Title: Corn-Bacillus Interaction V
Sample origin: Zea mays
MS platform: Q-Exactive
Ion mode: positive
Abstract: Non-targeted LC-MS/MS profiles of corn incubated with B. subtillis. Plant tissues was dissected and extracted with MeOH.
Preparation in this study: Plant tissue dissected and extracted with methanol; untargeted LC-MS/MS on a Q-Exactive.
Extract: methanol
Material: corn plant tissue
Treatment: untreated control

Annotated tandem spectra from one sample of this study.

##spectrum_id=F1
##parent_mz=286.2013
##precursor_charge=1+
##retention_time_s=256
[79.055, 21] "C6H7+"
[81.071, 42] "C6H9+"
[86.097, 19] "C5H12N+"
[107.087, 21] "C8H11+"
[113.060, 100] "C6H9O2+"
[121.102, 24]
[165.115, 41] "C10H15NO+•"
[177.009, 20]
[205.124, 19]
[247.133, 39]
Ion formula C15H28NO4+; adduct and structure open. Estimated probability 0.95.

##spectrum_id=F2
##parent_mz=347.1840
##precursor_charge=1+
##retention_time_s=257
[80.949, 6]
[81.071, 5] "C6H9+"
[93.071, 5] "C7H9+"
[119.087, 5]
[219.175, 10] "C15H23O+"
[251.130, 6] "C14H19O4+ loss of C4H9NaO"
[261.150, 5] "C16H21O3+ loss of C2H7NaO2"
[275.204, 6]
[330.176, 6]
[347.183, 100] "precursor"
Ion formula C18H28NaO5+; adduct and structure open. This ion alone may not settle the call. Estimated probability 0.92.

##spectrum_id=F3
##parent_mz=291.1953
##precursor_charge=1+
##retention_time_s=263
[79.054, 24] "C6H7+"
[81.070, 60] "C6H9+"
[93.070, 24] "C7H9+"
[107.086, 30] "C8H11+"
[119.086, 54] "C9H11+"
[131.086, 24] "C10H11+"
[145.103, 30]
[147.081, 34] "C10H11O+"
[273.185, 51] "C18H25O2+ loss of H2O"
[291.195, 100] "precursor"
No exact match. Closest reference: FA 18:4;O ([M+H]+ 293.2111), shifted by -2.0157 (-H2). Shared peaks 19, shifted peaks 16. Ion C18H27O3+, neutral C18H26O3. Treat the relationship as a lead only.

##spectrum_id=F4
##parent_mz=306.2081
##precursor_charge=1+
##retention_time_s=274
[81.070, 16] "C6H9+"
[105.070, 100] "C8H9+"
[107.086, 16] "C8H11+"
[109.101, 19] "C8H13+"
[119.086, 15] "C9H11+"
[122.098, 13]
[133.101, 18] "C10H13+"
[274.180, 25] "C17H24NO2+ loss of CH4O"
[275.205, 12]
[289.180, 16] "C18H25O3+ loss of NH3"
C18H28NO3+; most likely C18H27NO3 as [M+H]+. No structure assigned. Estimated probability 0.99.
Candidates for C18H27NO3 [M+H]+, with the chance of each: 10-oxo-10-(2-phenylethylamino)decanoic acid, O=C(O)CCCCCCCCC(=O)NCCc1ccccc1 (in silico) 0.13; none of these 0.87

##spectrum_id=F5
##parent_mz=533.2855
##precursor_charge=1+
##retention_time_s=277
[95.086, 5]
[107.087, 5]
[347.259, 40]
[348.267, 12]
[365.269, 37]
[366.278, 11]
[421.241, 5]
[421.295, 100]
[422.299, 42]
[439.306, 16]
No confident match or formula.
